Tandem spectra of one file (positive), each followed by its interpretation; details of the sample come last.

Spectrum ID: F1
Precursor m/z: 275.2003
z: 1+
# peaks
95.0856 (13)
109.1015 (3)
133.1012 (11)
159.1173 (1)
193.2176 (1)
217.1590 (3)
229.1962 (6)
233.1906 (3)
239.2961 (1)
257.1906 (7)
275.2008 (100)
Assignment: Composition C18H27O2+; not identified further. Confidence 0.99. It comes off at 1014 s.
Fragment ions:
- 95.0856 C7H11+
- 109.1015 C8H13+
- 133.1012 C10H13+
- 159.1173 C12H15+
- 217.1590 C15H21O+
- 229.1962 C17H25+
- 233.1906 C16H25O+
- 257.1906 C18H25O+
- 275.2008 precursor

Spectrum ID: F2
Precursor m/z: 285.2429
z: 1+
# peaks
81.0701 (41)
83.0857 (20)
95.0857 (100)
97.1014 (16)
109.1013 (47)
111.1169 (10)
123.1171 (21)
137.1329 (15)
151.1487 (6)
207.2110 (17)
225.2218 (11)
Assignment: Composition C17H33O3+; not identified further. Confidence 0.99. It comes off at 1015 s.
Fragment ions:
- 81.0701 C6H9+
- 83.0857 C6H11+
- 95.0857 C7H11+
- 97.1014 C7H13+
- 109.1013 C8H13+
- 111.1169 C8H15+
- 123.1171 C9H15+
- 137.1329 C10H17+
- 151.1487 C11H19+
- 207.2110 C15H27+
- 225.2218 C15H29O+

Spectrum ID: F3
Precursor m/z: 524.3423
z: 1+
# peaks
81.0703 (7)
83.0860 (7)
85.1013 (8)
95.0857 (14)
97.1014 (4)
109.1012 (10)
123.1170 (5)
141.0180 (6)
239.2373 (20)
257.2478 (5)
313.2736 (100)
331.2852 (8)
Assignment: Likely formula C25H46O10 ([M+NH4]+, ion C25H50NO10+). Class: Fatty Acyls. Confidence 0.98. It comes off at 1026 s.
Fragment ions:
- 81.0703 C6H9+
- 83.0860 C6H11+
- 85.1013 C6H13+
- 95.0857 C7H11+
- 97.1014 C7H13+
- 109.1012 C8H13+
- 123.1170 C9H15+
- 141.0180 C6H5O4+
- 239.2373 C16H31O+
- 257.2478 C16H33O2+
- 313.2736 C19H37O3+
- 331.2852 C19H39O4+
Ranked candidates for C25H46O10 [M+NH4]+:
- CCCCCCCCCCCCCCCC(=O)OCC(O)COC1OC(C(=O)O)C(O)C(O)C1O (in silico) (15%)
- CCCCCCCCCCCCCCCC(=O)OCC(CO)OC1OC(C(=O)O)C(O)C(O)C1O (in silico) (5%)
- none of these (80%)

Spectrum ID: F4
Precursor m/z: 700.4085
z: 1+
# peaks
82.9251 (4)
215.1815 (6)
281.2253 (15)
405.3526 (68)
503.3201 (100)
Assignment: Unknown. It comes off at 1029 s.

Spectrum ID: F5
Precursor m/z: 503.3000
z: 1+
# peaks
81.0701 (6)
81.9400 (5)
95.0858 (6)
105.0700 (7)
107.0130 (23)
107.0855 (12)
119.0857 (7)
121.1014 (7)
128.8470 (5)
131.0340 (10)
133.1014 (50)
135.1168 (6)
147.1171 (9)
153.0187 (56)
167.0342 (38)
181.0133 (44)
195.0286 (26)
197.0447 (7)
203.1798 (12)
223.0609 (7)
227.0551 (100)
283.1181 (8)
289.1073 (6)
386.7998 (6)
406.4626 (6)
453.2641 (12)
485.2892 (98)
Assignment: Composition C29H43O7+; not identified further. Confidence 0.98. It comes off at 1031 s.
Fragment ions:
- 81.0701 C6H9+
- 95.0858 C7H11+
- 105.0700 C8H9+
- 107.0855 C8H11+
- 119.0857 C9H11+
- 121.1014 C9H13+
- 131.0340 C5H7O4+
- 133.1014 C10H13+
- 135.1168 C10H15+
- 147.1171 C11H15+
- 153.0187 C7H5O4+
- 167.0342 C8H7O4+
- 181.0133 C8H5O5+
- 195.0286 C9H7O5+
- 197.0447 C9H9O5+
- 203.1798 C15H23+
- 223.0609 C11H11O5+
- 227.0551 C10H11O6+
- 283.1181 C14H19O6+
- 289.1073 C16H17O5+
- 453.2641 C28H37O5+
- 485.2892 C29H41O6+

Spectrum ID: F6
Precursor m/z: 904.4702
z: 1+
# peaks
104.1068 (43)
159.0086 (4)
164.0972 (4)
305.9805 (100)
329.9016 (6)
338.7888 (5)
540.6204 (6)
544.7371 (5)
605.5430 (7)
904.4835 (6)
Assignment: No annotation. It comes off at 1057 s.

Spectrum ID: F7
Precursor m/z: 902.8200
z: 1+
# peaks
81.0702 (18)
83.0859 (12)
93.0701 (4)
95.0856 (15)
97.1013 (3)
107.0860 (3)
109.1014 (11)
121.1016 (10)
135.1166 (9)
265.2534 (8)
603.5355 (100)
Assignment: [M+NH4]+ of TG 54:3, C57H104O6 (rule-based lipid annotation). It comes off at 1082 s.
Fragment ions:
- 81.0702 C6H9+
- 83.0859 C6H11+
- 93.0701 C7H9+
- 95.0856 C7H11+
- 109.1014 C8H13+
- 121.1016 C9H13+
- 135.1166 C10H15+
- 265.2534 C18H33O+
- 603.5355 C39H71O4+

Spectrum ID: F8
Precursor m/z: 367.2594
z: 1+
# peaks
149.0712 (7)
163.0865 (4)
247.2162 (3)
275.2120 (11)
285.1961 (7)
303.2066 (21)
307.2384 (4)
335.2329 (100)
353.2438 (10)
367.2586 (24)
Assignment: Likely formula C20H34N2O4 ([M+H]+, ion C20H35N2O4+). Confidence 0.99. It comes off at 1097 s.
Fragment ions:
- 149.0712 C8H9N2O+
- 275.2120 C17H27N2O+
- 285.1961 C18H25N2O+
- 303.2066 C18H27N2O2+
- 307.2384 C18H31N2O2+
- 335.2329 C19H31N2O3+
- 353.2438 C19H33N2O4+
- 367.2586 precursor

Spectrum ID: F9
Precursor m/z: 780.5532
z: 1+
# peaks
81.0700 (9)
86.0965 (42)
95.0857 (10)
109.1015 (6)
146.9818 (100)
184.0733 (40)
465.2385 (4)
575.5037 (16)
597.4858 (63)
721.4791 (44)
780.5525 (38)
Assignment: Likely formula C42H80NO8P ([M+Na]+, ion C42H80NNaO8P+). Class: Glycerophospholipids. Confidence 0.99. It comes off at 1110 s.
Fragment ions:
- 81.0700 C6H9+
- 86.0965 C5H12N+
- 95.0857 C7H11+
- 109.1015 C8H13+
- 146.9818 C2H5NaO4P+
- 721.4791 C39H71NaO8P+
- 780.5525 precursor

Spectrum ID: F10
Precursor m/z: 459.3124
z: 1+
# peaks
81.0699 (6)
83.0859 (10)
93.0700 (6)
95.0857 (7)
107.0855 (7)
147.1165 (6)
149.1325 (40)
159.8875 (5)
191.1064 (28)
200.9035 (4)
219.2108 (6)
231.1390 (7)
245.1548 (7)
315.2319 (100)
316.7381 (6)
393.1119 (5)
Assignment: Likely formula C28H42O5 ([M+H]+, ion C28H43O5+). Class: Prenol lipids. Confidence 0.91. It comes off at 1121 s.
Fragment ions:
- 81.0699 C6H9+
- 83.0859 C6H11+
- 93.0700 C7H9+
- 95.0857 C7H11+
- 107.0855 C8H11+
- 147.1165 C11H15+
- 149.1325 C11H17+
- 191.1064 C12H15O2+
- 219.2108 C16H27+
- 231.1390 C15H19O2+
- 245.1548 C16H21O2+
- 315.2319 C21H31O2+
Ranked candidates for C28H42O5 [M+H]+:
- Chaxine B, CC(C)C(C)C=CC(C)C1CCC2C(=CC(=O)OC3(C)CCC(O)CC3=O)C(=O)CCC21C (42%)
- CC(C)C(C)C=CC(C)C1CCC2C(=CC(=O)OC3CCC(C)(O)C(=O)C3)C(=O)CCC21C (21%)
- none of these (37%)

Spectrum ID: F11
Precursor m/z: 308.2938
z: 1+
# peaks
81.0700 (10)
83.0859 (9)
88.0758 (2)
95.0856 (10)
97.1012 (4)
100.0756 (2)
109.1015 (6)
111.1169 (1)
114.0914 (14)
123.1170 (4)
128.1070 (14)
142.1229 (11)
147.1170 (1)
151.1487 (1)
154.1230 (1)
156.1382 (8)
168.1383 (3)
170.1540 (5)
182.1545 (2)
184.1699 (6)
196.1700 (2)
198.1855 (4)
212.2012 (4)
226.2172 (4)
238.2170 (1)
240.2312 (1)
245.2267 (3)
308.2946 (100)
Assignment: Likely formula C20H37NO ([M+H]+, ion C20H38NO+). Class: Fatty Acyls. Confidence 0.77. It comes off at 1148 s.
Fragment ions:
- 81.0700 C6H9+
- 83.0859 C6H11+
- 88.0758 C4H10NO+
- 95.0856 C7H11+
- 97.1012 C7H13+
- 100.0756 C5H10NO+
- 109.1015 C8H13+
- 111.1169 C8H15+
- 114.0914 C6H12NO+
- 123.1170 C9H15+
- 128.1070 C7H14NO+
- 142.1229 C8H16NO+
- 147.1170 C11H15+
- 151.1487 C11H19+
- 154.1230 C9H16NO+
- 156.1382 C9H18NO+
- 168.1383 C10H18NO+
- 170.1540 C10H20NO+
- 182.1545 C11H20NO+
- 184.1699 C11H22NO+
- 196.1700 C12H22NO+
- 198.1855 C12H24NO+
- 212.2012 C13H26NO+
- 226.2172 C14H28NO+
- 238.2170 C15H28NO+
- 240.2312 C15H30NO+
- 245.2267 C18H29+
- 308.2946 precursor

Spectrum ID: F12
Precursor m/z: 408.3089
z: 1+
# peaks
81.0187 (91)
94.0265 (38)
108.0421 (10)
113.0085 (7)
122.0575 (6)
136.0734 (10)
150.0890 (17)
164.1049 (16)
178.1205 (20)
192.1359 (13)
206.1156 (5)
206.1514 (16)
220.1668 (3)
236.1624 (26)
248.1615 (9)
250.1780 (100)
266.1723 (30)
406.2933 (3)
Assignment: Not annotated. It comes off at 1160 s.

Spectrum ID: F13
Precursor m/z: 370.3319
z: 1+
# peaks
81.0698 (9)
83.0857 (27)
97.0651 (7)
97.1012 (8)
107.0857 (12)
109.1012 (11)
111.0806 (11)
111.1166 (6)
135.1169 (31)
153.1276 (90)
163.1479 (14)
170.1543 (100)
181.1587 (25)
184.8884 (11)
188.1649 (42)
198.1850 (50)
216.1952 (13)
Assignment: Composition C22H44NO3+; not identified further. Confidence 0.99. It comes off at 1163 s.
Fragment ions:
- 81.0698 C6H9+
- 83.0857 C6H11+
- 97.0651 C6H9O+
- 97.1012 C7H13+
- 107.0857 C8H11+
- 109.1012 C8H13+
- 111.0806 C7H11O+
- 111.1166 C8H15+
- 135.1169 C10H15+
- 153.1276 C10H17O+
- 163.1479 C12H19+
- 170.1543 C10H20NO+
- 181.1587 C12H21O+
- 188.1649 C10H22NO2+
- 198.1850 C12H24NO+
- 216.1952 C12H26NO2+

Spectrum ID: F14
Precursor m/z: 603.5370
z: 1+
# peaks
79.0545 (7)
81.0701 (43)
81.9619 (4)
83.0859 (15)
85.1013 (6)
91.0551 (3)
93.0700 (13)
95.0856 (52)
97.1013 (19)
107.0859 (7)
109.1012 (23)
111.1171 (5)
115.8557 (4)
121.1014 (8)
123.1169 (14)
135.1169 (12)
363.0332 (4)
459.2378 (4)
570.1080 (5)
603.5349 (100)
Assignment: Composition C39H71O4+; not identified further. Class: Glycerolipids. Confidence 0.99. It comes off at 1175 s.
Fragment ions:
- 79.0545 C6H7+
- 81.0701 C6H9+
- 83.0859 C6H11+
- 85.1013 C6H13+
- 91.0551 C7H7+
- 93.0700 C7H9+
- 95.0856 C7H11+
- 97.1013 C7H13+
- 107.0859 C8H11+
- 109.1012 C8H13+
- 111.1171 C8H15+
- 121.1014 C9H13+
- 123.1169 C9H15+
- 135.1169 C10H15+
- 603.5349 precursor

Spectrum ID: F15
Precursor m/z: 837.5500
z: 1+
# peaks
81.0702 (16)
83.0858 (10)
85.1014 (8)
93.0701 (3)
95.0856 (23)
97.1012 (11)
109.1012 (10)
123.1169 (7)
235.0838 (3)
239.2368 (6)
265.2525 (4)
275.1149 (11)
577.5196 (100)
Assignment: Likely formula C43H81O13P ([M+H]+, ion C43H82O13P+). Class: Glycerophospholipids. Confidence 0.94. It comes off at 1180 s.
Fragment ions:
- 81.0702 C6H9+
- 83.0858 C6H11+
- 85.1014 C6H13+
- 95.0856 C7H11+
- 97.1012 C7H13+
- 109.1012 C8H13+
- 123.1169 C9H15+
- 239.2368 C16H31O+
- 265.2525 C18H33O+
- 577.5196 C37H69O4+

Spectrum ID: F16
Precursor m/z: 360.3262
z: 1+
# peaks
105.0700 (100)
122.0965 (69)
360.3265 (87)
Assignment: Likely formula C24H41NO ([M+H]+, ion C24H42NO+). Class: Fatty Acyls. Confidence 1.00. It comes off at 1188 s.
Fragment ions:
- 105.0700 C8H9+
- 122.0965 C8H12N+
- 360.3265 precursor
Ranked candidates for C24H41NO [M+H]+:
- C16 0 N-Acyl 2-phenylethylamine, CCCCCCCCCCCCCCCC(=O)NCCc1ccccc1 (30%)
- none of these (70%)

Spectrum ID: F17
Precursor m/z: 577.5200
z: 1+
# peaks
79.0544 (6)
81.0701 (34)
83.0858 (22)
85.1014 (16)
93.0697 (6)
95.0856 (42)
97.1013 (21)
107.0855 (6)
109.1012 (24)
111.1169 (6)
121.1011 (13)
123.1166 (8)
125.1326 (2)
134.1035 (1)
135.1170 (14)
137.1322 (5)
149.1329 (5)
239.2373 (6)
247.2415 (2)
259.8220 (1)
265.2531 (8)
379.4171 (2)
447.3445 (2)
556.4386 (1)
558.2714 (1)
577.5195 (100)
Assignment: Composition C37H69O4+; not identified further. Class: Glycerolipids. Confidence 1.00. It comes off at 1190 s.
Fragment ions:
- 79.0544 C6H7+
- 81.0701 C6H9+
- 83.0858 C6H11+
- 85.1014 C6H13+
- 93.0697 C7H9+
- 95.0856 C7H11+
- 97.1013 C7H13+
- 107.0855 C8H11+
- 109.1012 C8H13+
- 111.1169 C8H15+
- 121.1011 C9H13+
- 123.1166 C9H15+
- 125.1326 C9H17+
- 135.1170 C10H15+
- 137.1322 C10H17+
- 149.1329 C11H17+
- 239.2373 C16H31O+
- 247.2415 C18H31+
- 265.2531 C18H33O+
- 577.5195 precursor

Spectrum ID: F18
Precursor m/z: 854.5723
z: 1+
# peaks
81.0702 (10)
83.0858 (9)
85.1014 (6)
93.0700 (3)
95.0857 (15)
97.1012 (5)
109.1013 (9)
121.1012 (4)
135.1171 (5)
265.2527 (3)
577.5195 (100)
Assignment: Level 3: PI 34:1 | C43H81O13P | [M+NH4]+. It comes off at 1190 s.
Fragment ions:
- 81.0702 C6H9+
- 83.0858 C6H11+
- 85.1014 C6H13+
- 95.0857 C7H11+
- 97.1012 C7H13+
- 109.1013 C8H13+
- 121.1012 C9H13+
- 135.1171 C10H15+
- 577.5195 C37H69O4+

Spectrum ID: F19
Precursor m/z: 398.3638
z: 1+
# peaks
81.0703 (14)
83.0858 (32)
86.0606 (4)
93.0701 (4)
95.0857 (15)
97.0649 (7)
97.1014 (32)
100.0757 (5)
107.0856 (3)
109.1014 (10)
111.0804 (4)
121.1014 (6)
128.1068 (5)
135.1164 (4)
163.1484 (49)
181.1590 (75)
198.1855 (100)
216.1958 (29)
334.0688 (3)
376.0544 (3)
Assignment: Likely formula C24H47NO3 ([M+H]+, ion C24H48NO3+). Class: Fatty Acyls. Confidence 0.99. It comes off at 1200 s.
Fragment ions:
- 81.0703 C6H9+
- 83.0858 C6H11+
- 95.0857 C7H11+
- 97.0649 C6H9O+
- 97.1014 C7H13+
- 100.0757 C5H10NO+
- 109.1014 C8H13+
- 121.1014 C9H13+
- 128.1068 C7H14NO+
- 163.1484 C12H19+
- 181.1590 C12H21O+
- 198.1855 C12H24NO+
- 216.1958 C12H26NO2+
Ranked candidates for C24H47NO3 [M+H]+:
- 12-(dodecanoylamino)dodecanoic acid, CCCCCCCCCCCC(=O)NCCCCCCCCCCCC(=O)O (13%)
- CCCCCCCCCCCC(=O)OC(CCCCCCCCC)CC(N)=O (in silico) (8%)
- none of these (79%)

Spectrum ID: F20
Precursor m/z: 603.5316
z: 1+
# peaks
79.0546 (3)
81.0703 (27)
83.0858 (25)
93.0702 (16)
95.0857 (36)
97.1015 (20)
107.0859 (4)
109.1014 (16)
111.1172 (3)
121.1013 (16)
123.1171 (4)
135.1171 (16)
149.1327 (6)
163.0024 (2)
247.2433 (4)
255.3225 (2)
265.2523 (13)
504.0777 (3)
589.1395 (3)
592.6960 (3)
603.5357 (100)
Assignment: Composition C39H71O4+; not identified further. Class: Glycerolipids. Confidence 1.00. It comes off at 1221 s.
Fragment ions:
- 79.0546 C6H7+
- 81.0703 C6H9+
- 83.0858 C6H11+
- 93.0702 C7H9+
- 95.0857 C7H11+
- 97.1015 C7H13+
- 107.0859 C8H11+
- 109.1014 C8H13+
- 111.1172 C8H15+
- 121.1013 C9H13+
- 123.1171 C9H15+
- 135.1171 C10H15+
- 149.1327 C11H17+
- 247.2433 C18H31+
- 265.2523 C18H33O+
- 603.5357 precursor

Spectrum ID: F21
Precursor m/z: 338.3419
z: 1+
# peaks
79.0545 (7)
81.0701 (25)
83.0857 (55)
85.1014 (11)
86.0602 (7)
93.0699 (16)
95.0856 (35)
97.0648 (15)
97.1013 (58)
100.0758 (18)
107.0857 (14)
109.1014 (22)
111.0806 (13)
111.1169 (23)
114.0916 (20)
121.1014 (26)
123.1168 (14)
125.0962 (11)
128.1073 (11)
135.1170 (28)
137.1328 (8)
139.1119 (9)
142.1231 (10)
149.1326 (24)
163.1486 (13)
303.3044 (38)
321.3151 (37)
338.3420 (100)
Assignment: Likely formula C22H43NO ([M+H]+, ion C22H44NO+). Class: Fatty Acyls. Confidence 0.96. It comes off at 1226 s.
Fragment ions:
- 79.0545 C6H7+
- 81.0701 C6H9+
- 83.0857 C6H11+
- 85.1014 C6H13+
- 86.0602 C4H8NO+
- 93.0699 C7H9+
- 95.0856 C7H11+
- 97.0648 C6H9O+
- 97.1013 C7H13+
- 100.0758 C5H10NO+
- 107.0857 C8H11+
- 109.1014 C8H13+
- 111.0806 C7H11O+
- 111.1169 C8H15+
- 114.0916 C6H12NO+
- 121.1014 C9H13+
- 123.1168 C9H15+
- 125.0962 C8H13O+
- 128.1073 C7H14NO+
- 135.1170 C10H15+
- 137.1328 C10H17+
- 139.1119 C9H15O+
- 142.1231 C8H16NO+
- 149.1326 C11H17+
- 163.1486 C12H19+
- 303.3044 C22H39+
- 321.3151 C22H41O+
- 338.3420 precursor

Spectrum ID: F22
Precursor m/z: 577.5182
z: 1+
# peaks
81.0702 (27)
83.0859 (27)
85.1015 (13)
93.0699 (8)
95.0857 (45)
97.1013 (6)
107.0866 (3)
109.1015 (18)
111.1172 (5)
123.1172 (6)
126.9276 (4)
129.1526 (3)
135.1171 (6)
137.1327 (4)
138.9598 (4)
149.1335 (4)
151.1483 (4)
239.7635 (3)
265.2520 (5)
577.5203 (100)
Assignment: Composition C37H69O4+; not identified further. Class: Glycerolipids. Confidence 1.00. It comes off at 1232 s.
Fragment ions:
- 81.0702 C6H9+
- 83.0859 C6H11+
- 85.1015 C6H13+
- 93.0699 C7H9+
- 95.0857 C7H11+
- 97.1013 C7H13+
- 107.0866 C8H11+
- 109.1015 C8H13+
- 111.1172 C8H15+
- 123.1172 C9H15+
- 135.1171 C10H15+
- 137.1327 C10H17+
- 149.1335 C11H17+
- 151.1483 C11H19+
- 265.2520 C18H33O+
- 577.5203 precursor

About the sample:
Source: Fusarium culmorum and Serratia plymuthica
Instrument: Q-Exactive
Preparation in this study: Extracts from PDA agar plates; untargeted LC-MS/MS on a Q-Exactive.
Medium: PDA agar
Treatment: co-culture interaction zone
Title: Fusarium - Serratia Interaction
Accession: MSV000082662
